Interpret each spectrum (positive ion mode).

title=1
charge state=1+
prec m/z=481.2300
x 136.076 int 100 ann C8H10NO+
x 201.087 int 62 ann C8H13N2O4+
x 235.144 int 57 ann C13H19N2O2+
x 120.081 int 27 ann C8H10N+
x 72.081 int 25 ann C4H10N+
x 86.097 int 23 ann C5H12N+
x 263.139 int 18 ann C14H19N2O3+
x 90.055 int 15 ann C3H8NO2+
x 70.066 int 12 ann C4H8N+
x 219.096 int 11
x 191.118 int 9 ann C11H15N2O+
x 188.071 int 9 ann C11H10NO2+
x 84.045 int 7 ann C4H6NO+
x 116.071 int 7 ann C5H10NO2+
x 102.055 int 6 ann C4H8NO2+
x 155.082 int 6 ann C7H11N2O2+
x 229.118 int 5 ann C10H17N2O4+
x 201.123 int 5 ann C9H17N2O3+
Interpretation: C22H33N4O8+; most likely C22H32N4O8 as [M+H]+. No structure assigned. Observed at 54 s.
Chance of each structure for C22H32N4O8 [M+H]+: 0.11 CC(NC(=O)C(CCC(=O)O)NC(=O)C(NC(=O)C(N)Cc1ccc(O)cc1)C(C)C)C(=O)O (in silico) | 0.05 CC(NC(=O)C(NC(=O)C(N)Cc1ccc(O)cc1)C(C)C)C(=O)NC(CCC(=O)O)C(=O)O | 0.84 not listed

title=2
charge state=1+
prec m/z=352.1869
x 120.081 int 100 ann C8H10N+
x 143.118 int 61 ann C7H15N2O+
x 72.081 int 61 ann C4H10N+
x 136.076 int 27 ann C8H10NO+
x 219.150 int 26 ann C13H19N2O+
x 171.113 int 19 ann C8H15N2O2+
x 86.097 int 15 ann C5H12N+
x 182.081 int 14 ann C9H12NO3+
x 177.102 int 11 ann C10H13N2O+
x 249.160 int 8 ann C14H21N2O2+
x 165.055 int 8 ann C9H9O3+
x 235.108 int 7 ann C12H15N2O3+
x 70.065 int 7 ann C4H8N+
x 352.184 int 7 ann precursor
x 247.144 int 6 ann C14H19N2O2+
x 121.084 int 6
x 148.061 int 6 ann C5H10NO4+
x 263.103 int 5 ann C13H15N2O4+ loss of C4H11NO
Interpretation: C17H26N3O5+; most likely C17H25N3O5 as [M+H]+. No structure assigned. Observed at 57 s.
Chance of each structure for C17H25N3O5 [M+H]+: 0.16 Val-Ala-Tyr, CC(NC(=O)C(N)C(C)C)C(=O)NC(Cc1ccc(O)cc1)C(=O)O | 0.84 not listed

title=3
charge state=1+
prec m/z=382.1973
x 136.076 int 100 ann C8H10NO+
x 86.097 int 42 ann C5H12N+
x 72.081 int 41 ann C4H10N+
x 249.160 int 40 ann C14H21N2O2+
x 120.081 int 39 ann C8H10N+
x 173.129 int 31 ann C8H17N2O2+
x 201.123 int 26 ann C9H17N2O3+
x 128.107 int 18 ann C7H14NO+
x 74.060 int 16 ann C3H8NO+
x 182.081 int 16 ann C9H12NO3+
x 70.065 int 13 ann C4H8N+
x 283.129 int 12 ann C13H19N2O5+ loss of C5H9NO
x 235.109 int 9 ann C12H15N2O3+
x 277.155 int 9 ann C15H21N2O3+
x 219.134 int 9 ann C9H19N2O4+
x 213.123 int 7 ann C10H17N2O3+
x 217.079 int 5
x 279.169 int 5 ann C15H23N2O3+
Interpretation: C18H28N3O6+; most likely C18H27N3O6 as [M+H]+. No structure assigned. Observed at 57 s.

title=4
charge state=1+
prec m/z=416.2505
x 86.097 int 100 ann C5H12N+
x 72.081 int 27 ann C4H10N+
x 133.061 int 23 ann C4H9N2O3+
x 143.118 int 20 ann C7H15N2O+
x 246.145 int 20 ann C10H20N3O4+
x 171.113 int 19 ann C8H15N2O2+
x 70.065 int 18 ann C4H8N+
x 185.165 int 17 ann C10H21N2O+
x 203.103 int 11 ann C8H15N2O4+
x 199.181 int 9 ann C11H23N2O+
x 213.160 int 6 ann C11H21N2O2+
x 229.118 int 6 ann C10H17N2O4+
x 190.082 int 5 ann C6H12N3O4+
x 284.197 int 4 ann C14H26N3O3+
x 173.056 int 4
x 129.102 int 3
x 205.082 int 3
x 185.129 int 3
Interpretation: C18H34N5O6+; most likely C18H33N5O6 as [M+H]+. No structure assigned. Observed at 58 s.

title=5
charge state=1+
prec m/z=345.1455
x 136.076 int 100 ann C8H10NO+
x 72.081 int 22
x 86.097 int 14 ann C5H12N+
x 70.065 int 14
x 116.071 int 14 ann C5H10NO2+
x 119.049 int 6 ann C8H7O+
x 182.081 int 6 ann C9H12NO3+
x 137.079 int 4
x 228.135 int 4
x 91.054 int 4 ann C7H7+
x 183.113 int 4
x 102.091 int 4 ann C5H12NO+
x 165.055 int 3 ann C9H9O3+
x 201.123 int 3
x 231.170 int 3
x 157.133 int 3
x 144.102 int 2 ann C7H14NO2+
x 173.092 int 2
Interpretation: [M+H]+ of C18H20N2O5. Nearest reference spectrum Tyr-Tyr, NC(Cc1ccc(O)cc1)C(=O)NC(Cc1ccc(O)cc1)C(=O)O; the fit is partial, so an isomer is as likely. Class: Organic acids and derivatives > Carboxylic acids and derivatives. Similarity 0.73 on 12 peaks. Observed at 58 s.

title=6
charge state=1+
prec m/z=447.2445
x 86.097 int 100 ann C5H12N+
x 72.081 int 64 ann C4H10N+
x 185.165 int 30 ann C10H21N2O+
x 235.093 int 21 ann C8H15N2O6+
x 70.065 int 19 ann C4H8N+
x 124.076 int 17 ann C7H10NO+
x 74.060 int 16 ann C3H8NO+
x 187.090 int 16
x 201.124 int 14 ann C9H17N2O3+
x 199.181 int 14 ann C11H23N2O+
x 213.160 int 12 ann C11H21N2O2+
x 116.071 int 9 ann C5H10NO2+
x 187.144 int 8 ann C9H19N2O2+
x 215.085 int 7 ann C17H11+
x 215.140 int 7 ann C10H19N2O3+
x 173.129 int 7 ann C8H17N2O2+
x 217.082 int 7 ann C8H13N2O5+
x 132.102 int 6 ann C6H14NO2+
Interpretation: C19H35N4O8+; most likely C19H34N4O8 as [M+H]+. No structure assigned. Observed at 58 s.

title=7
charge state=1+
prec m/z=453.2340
x 120.081 int 100 ann C8H10N+
x 136.076 int 72 ann C8H10NO+
x 72.081 int 51 ann C4H10N+
x 219.150 int 46 ann C13H19N2O+
x 74.060 int 31 ann C3H8NO+
x 86.097 int 29 ann C5H12N+
x 207.098 int 26 ann C7H15N2O5+
x 70.065 int 25 ann C4H8N+
x 453.236 int 19 ann precursor
x 247.145 int 16 ann C14H19N2O2+
x 189.087 int 13 ann C7H13N2O4+
x 249.160 int 13 ann C14H21N2O2+
x 253.118 int 11 ann C12H17N2O4+
x 324.190 int 10
x 177.087 int 10 ann C6H13N2O4+
x 187.108 int 7 ann C8H15N2O3+
x 128.107 int 7 ann C7H14NO+
x 237.124 int 6 ann C12H17N2O3+
Interpretation: C21H33N4O7+; most likely C21H32N4O7 as [M+H]+. No structure assigned. Observed at 62 s.
Chance of each structure for C21H32N4O7 [M+H]+: 0.13 CC(C)C(NC(=O)C(N)Cc1ccccc1)C(=O)NC(C(=O)NC(CO)C(=O)O)C(C)O (in silico) | 0.03 CC(C)C(NC(=O)C(N)Cc1ccccc1)C(=O)NC(CO)C(=O)NC(C(=O)O)C(C)O (in silico) | 0.84 not listed

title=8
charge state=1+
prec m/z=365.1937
x 245.150 int 100 ann C11H21N2O4+
x 128.107 int 98 ann C7H14NO+
x 86.060 int 90 ann C4H8NO+
x 86.097 int 83 ann C5H12N+
x 120.081 int 72 ann C8H10N+
x 203.139 int 56 ann C9H19N2O3+
x 132.102 int 42 ann C6H14NO2+
x 281.150 int 30 ann C14H21N2O4+ loss of CH8O4
x 70.065 int 22 ann C4H8N+
x 199.144 int 21 ann C10H19N2O2+
x 136.076 int 20 ann C8H10NO+
x 58.066 int 14 ann C3H8N+
x 116.071 int 13 ann C5H10NO2+
x 72.081 int 13 ann C4H10N+
x 85.029 int 12 ann C4H5O2+
x 261.972 int 12
x 249.160 int 11 ann C14H21N2O2+
x 122.060 int 10 ann C7H8NO+
Interpretation: C15H29N2O8+; most likely C15H28N2O8 as [M+H]+. No structure assigned. Class: Carboxylic acids and derivatives. Observed at 70 s.

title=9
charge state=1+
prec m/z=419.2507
x 173.129 int 100 ann C8H17N2O2+
x 72.081 int 87 ann C4H10N+
x 201.124 int 66 ann C9H17N2O3+
x 86.097 int 53 ann C5H12N+
x 219.134 int 38 ann C9H19N2O4+
x 70.065 int 12 ann C4H8N+
x 120.066 int 9 ann C4H10NO3+
x 300.191 int 8 ann C14H26N3O4+
x 87.100 int 6
x 159.113 int 6 ann C7H15N2O2+
x 87.055 int 6 ann C3H7N2O+
x 128.107 int 5 ann C7H14NO+
x 60.045 int 4 ann C2H6NO+
x 187.108 int 4 ann C8H15N2O3+
x 174.132 int 4
x 255.169 int 4
x 233.150 int 4
x 74.060 int 3
Interpretation: C18H35N4O7+; most likely C18H34N4O7 as [M+H]+. No structure assigned. Observed at 77 s.

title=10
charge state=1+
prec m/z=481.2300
x 136.076 int 100 ann C8H10NO+
x 86.097 int 52 ann C5H12N+
x 253.119 int 23 ann C12H17N2O4+
x 120.081 int 17 ann C8H10N+
x 251.103 int 12 ann C12H15N2O4+
x 72.081 int 12 ann C4H10N+
x 229.119 int 9 ann C10H17N2O4+
x 70.066 int 9 ann C4H8N+
x 219.149 int 6 ann C13H19N2O+
x 201.124 int 5 ann C9H17N2O3+
x 137.079 int 5
x 214.086 int 4 ann C13H12NO2+
x 74.060 int 4
x 183.113 int 4
x 207.113 int 4
x 279.097 int 3
x 133.061 int 3
x 187.108 int 3
Interpretation: C22H33N4O8+; most likely C22H32N4O8 as [M+H]+. No structure assigned. Class: Polypeptides. Observed at 86 s.
Chance of each structure for C22H32N4O8 [M+H]+: 0.09 CC(C)CC(NC(=O)C(N)CC(=O)O)C(=O)NC(Cc1ccc(O)cc1)C(=O)NC(C)C(=O)O (in silico) | 0.04 CCC(C)C(NC(=O)C(N)CC(=O)O)C(=O)NC(Cc1ccc(O)cc1)C(=O)NC(C)C(=O)O (in silico) | 0.87 not listed

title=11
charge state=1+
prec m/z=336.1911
x 120.081 int 100 ann C8H10N+
x 72.081 int 57 ann C4H10N+
x 219.150 int 48 ann C13H19N2O+
x 70.065 int 15 ann C4H8N+
x 86.097 int 12 ann C5H12N+
x 247.144 int 11 ann C14H19N2O2+ loss of C3H7NO2
x 237.123 int 10 ann C12H17N2O3+ loss of C5H9NO
x 121.084 int 4
x 136.076 int 4
x 220.153 int 3
x 84.045 int 3
x 130.050 int 2
x 129.102 int 2
x 142.086 int 2
x 55.055 int 2
x 84.081 int 2
x 102.055 int 2
x 237.088 int 2
Interpretation: C17H26N3O4+; most likely C17H25N3O4 as [M+H]+. No structure assigned. Observed at 87 s.
Chance of each structure for C17H25N3O4 [M+H]+: 0.45 Phe-Val-Ala, CC(NC(=O)C(NC(=O)C(N)Cc1ccccc1)C(C)C)C(=O)O | 0.08 Phe-Ala-Val, CC(NC(=O)C(N)Cc1ccccc1)C(=O)NC(C(=O)O)C(C)C | 0.47 not listed

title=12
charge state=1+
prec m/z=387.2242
x 217.119 int 100 ann C9H17N2O4+
x 70.065 int 96 ann C4H8N+
x 143.118 int 20 ann C7H15N2O+
x 86.097 int 19 ann C5H12N+
x 229.155 int 6 ann C11H21N2O3+
x 199.108 int 6 ann C9H15N2O3+
x 288.203 int 6
x 116.071 int 6 ann C5H10NO2+
x 218.122 int 5
x 171.113 int 4 ann C8H15N2O2+
x 274.187 int 3
x 72.081 int 3
x 175.119 int 3
x 173.092 int 2
x 71.069 int 2
x 253.166 int 2
x 130.050 int 1
x 74.060 int 1
Interpretation: C17H31N4O6+; most likely C17H30N4O6 as [M+H]+. No structure assigned. Observed at 88 s.
Chance of each structure for C17H30N4O6 [M+H]+: 0.06 CCC(C)C(NC(=O)CN)C(=O)N1CCCC1C(=O)NC(C(=O)O)C(C)O (in silico) | 0.04 CC(C)CC(NC(=O)CN)C(=O)N1CCCC1C(=O)NC(C(=O)O)C(C)O (in silico) | 0.90 not listed

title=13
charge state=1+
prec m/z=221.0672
x 221.067 int 100 ann precursor
x 203.056 int 82 ann C9H7N4O2+ loss of H2O
x 160.051 int 40 ann C8H6N3O+ loss of CH3NO2
x 186.030 int 23
x 132.056 int 12 ann C7H6N3+ loss of C2H3NO3
x 165.041 int 9 ann C6H5N4O2+ (*c1cnc2[nH]c(=O)[nH]c(=O)c2n1)
x 105.045 int 5 ann C6H5N2+
x 86.097 int 4
x 185.046 int 4 ann C9H5N4O+ loss of 2 H2O
x 204.060 int 4
x 72.081 int 2
x 70.065 int 2
x 179.056 int 2 ann C7H7N4O2+ loss of C2H2O
x 158.035 int 2
x 166.025 int 1 ann C6H4N3O3+ loss of C3H5N
x 161.054 int 1
x 171.125 int 1
x 58.066 int 1
Interpretation: Neutral formula C9H8N4O3 ([M+H]+); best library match 6-propionylpteridine-2,4(1H,3H)-dione, SMILES CCC(=O)c1cnc2[nH]c(=O)[nH]c(=O)c2n1. (Organoheterocyclic compounds / Pteridines and derivatives). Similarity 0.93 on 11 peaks. Observed at 89 s.

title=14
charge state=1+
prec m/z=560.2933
x 86.097 int 100 ann C5H12N+
x 70.065 int 69 ann C4H8N+
x 171.113 int 24 ann C8H15N2O2+
x 199.180 int 20 ann C11H23N2O+
x 72.081 int 19 ann C4H10N+
x 199.108 int 19 ann C9H15N2O3+
x 227.176 int 17 ann C12H23N2O2+
x 183.149 int 16 ann C10H19N2O+
x 312.192 int 13 ann C15H26N3O4+
x 560.295 int 13 ann precursor
x 155.082 int 12 ann C7H11N2O2+
x 249.108 int 10 ann C9H17N2O6+
x 199.144 int 9 ann C10H19N2O2+
x 171.149 int 9 ann C9H19N2O+
x 211.144 int 8 ann C11H19N2O2+
x 215.139 int 8 ann C10H19N2O3+
x 127.087 int 7 ann C6H11N2O+
x 148.061 int 6 ann C5H10NO4+
Interpretation: C24H42N5O10+; most likely C24H41N5O10 as [M+H]+. No structure assigned. Class: Polypeptides. Observed at 90 s.

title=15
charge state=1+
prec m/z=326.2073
x 70.065 int 100 ann C4H8N+
x 229.155 int 47 ann C11H21N2O3+ loss of C5H7NO
x 326.207 int 26 ann precursor
x 183.149 int 25 ann C10H19N2O+
x 86.097 int 14 ann C5H12N+
x 181.097 int 13 ann C9H13N2O2+
x 211.144 int 12 ann C11H19N2O2+
x 72.081 int 12 ann C4H10N+
x 118.086 int 10 ann C5H12NO2+
x 213.124 int 9 ann C10H17N2O3+
x 209.092 int 8 ann C10H13N2O3+
x 116.071 int 7 ann C5H10NO2+
x 126.055 int 5 ann C6H8NO2+
x 98.060 int 5 ann C5H8NO+
x 84.045 int 4
x 120.081 int 3
x 208.061 int 3
x 195.113 int 3
Interpretation: C16H28N3O4+; most likely C16H27N3O4 as [M+H]+. No structure assigned. Observed at 91 s.
Chance of each structure for C16H27N3O4 [M+H]+: 0.15 Pro-Ile-Pro, CCC(C)C(NC(=O)C1CCCN1)C(=O)N1CCCC1C(=O)O | 0.08 Ile-Pro-Pro, CCC(C)C(N)C(=O)N1CCCC1C(=O)N1CCCC1C(=O)O | 0.07 Pro-Leu-Pro, CC(C)CC(NC(=O)C1CCCN1)C(=O)N1CCCC1C(=O)O | 0.70 not listed

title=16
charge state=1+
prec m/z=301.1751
x 158.118 int 100 ann C8H16NO2+
x 86.097 int 28 ann C5H12N+
x 116.071 int 19 ann C5H10NO2+
x 157.134 int 17 ann C8H17N2O+
x 90.055 int 11 ann C3H8NO2+
x 70.065 int 9 ann C4H8N+
x 301.175 int 7 ann precursor
x 98.096 int 6 ann C6H12N+
x 72.081 int 6 ann C4H10N+
x 185.129 int 5 ann C9H17N2O2+
x 69.070 int 4 ann C5H9+
x 159.121 int 4
x 102.055 int 2
x 120.081 int 2
x 84.081 int 2
x 129.102 int 2
x 185.165 int 2
x 199.181 int 2
Interpretation: C14H25N2O5+; most likely C14H24N2O5 as [M+H]+. No structure assigned. Class: Carboxylic acids and derivatives. Observed at 92 s.

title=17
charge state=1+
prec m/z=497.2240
x 86.097 int 100 ann C5H12N+
x 223.108 int 67 ann C11H15N2O3+
x 251.103 int 28 ann C12H15N2O4+
x 247.129 int 25 ann C10H19N2O5+
x 136.076 int 25 ann C8H10NO+
x 178.087 int 8 ann C10H12NO2+
x 87.055 int 6 ann C3H7N2O+
x 70.066 int 5 ann C4H8N+
x 224.111 int 4
x 249.160 int 4
x 87.100 int 3
x 137.079 int 3
x 69.070 int 3
x 60.045 int 3
x 364.188 int 3
x 250.163 int 2
x 201.087 int 2
x 160.076 int 2
Interpretation: Composition C22H33N4O9+; not identified further. Class: Polypeptides. Observed at 94 s.

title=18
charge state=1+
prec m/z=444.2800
x 86.097 int 100 ann C5H12N+
x 200.103 int 51 ann C8H14N3O3+
x 201.087 int 40 ann C8H13N2O4+
x 199.181 int 30 ann C11H23N2O+
x 218.114 int 30 ann C8H16N3O4+
x 101.071 int 27 ann C4H9N2O+
x 72.081 int 26 ann C4H10N+
x 70.065 int 23 ann C4H8N+
x 136.076 int 18 ann C8H10NO+
x 84.045 int 14 ann C4H6NO+
x 185.165 int 14 ann C10H21N2O+
x 120.081 int 12 ann C8H10N+
x 90.055 int 12 ann C3H8NO2+
x 213.160 int 10 ann C11H21N2O2+
x 227.176 int 10 ann C12H23N2O2+
x 283.144 int 7 ann C17H19N2O2+
x 229.155 int 7 ann C11H21N2O3+
x 155.082 int 7 ann C7H11N2O2+
Interpretation: C20H38N5O6+; most likely C20H37N5O6 as [M+H]+. No structure assigned. Observed at 95 s.

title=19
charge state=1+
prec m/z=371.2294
x 215.139 int 100 ann C10H19N2O3+
x 70.065 int 77 ann C4H8N+
x 129.102 int 16 ann C6H13N2O+
x 72.081 int 15 ann C4H10N+
x 86.097 int 9 ann C5H12N+
x 116.071 int 7 ann C5H10NO2+
x 216.143 int 5
x 157.097 int 4
x 169.134 int 4
x 71.069 int 2
x 197.128 int 2
x 169.098 int 1
x 89.060 int 1
x 148.061 int 1
x 141.102 int 1
x 133.086 int 1
x 84.081 int 1
Interpretation: C17H31N4O5+; most likely C17H30N4O5 as [M+H]+. No structure assigned. Observed at 98 s.
Chance of each structure for C17H30N4O5 [M+H]+: 0.21 CC(C)C(NC(=O)C1CCCN1C(=O)C(NC(=O)CN)C(C)C)C(=O)O (in silico) | 0.79 not listed

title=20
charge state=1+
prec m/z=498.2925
x 86.097 int 100 ann C5H12N+
x 187.108 int 87 ann C8H15N2O3+
x 70.066 int 57 ann C4H8N+
x 199.108 int 26 ann C9H15N2O3+
x 171.113 int 23 ann C8H15N2O2+
x 312.191 int 21 ann C15H26N3O4+
x 498.291 int 8 ann precursor
x 300.191 int 6 ann C14H26N3O4+
x 136.076 int 6 ann C8H10NO+
x 183.150 int 4 ann C10H19N2O+
x 188.112 int 4
x 237.091 int 4
x 69.070 int 4
x 155.082 int 3
x 87.100 int 3
x 74.060 int 3
x 166.053 int 3
x 173.092 int 3
Interpretation: C23H40N5O7+; most likely C23H39N5O7 as [M+H]+. No structure assigned. Class: Polypeptides. Observed at 98 s.

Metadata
Source given for the study: environmental samples
Acquired on: Q Exactive
Preparation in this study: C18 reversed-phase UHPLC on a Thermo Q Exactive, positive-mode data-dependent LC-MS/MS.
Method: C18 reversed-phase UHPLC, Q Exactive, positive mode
Project: EMP 500 Metabolomics
MassIVE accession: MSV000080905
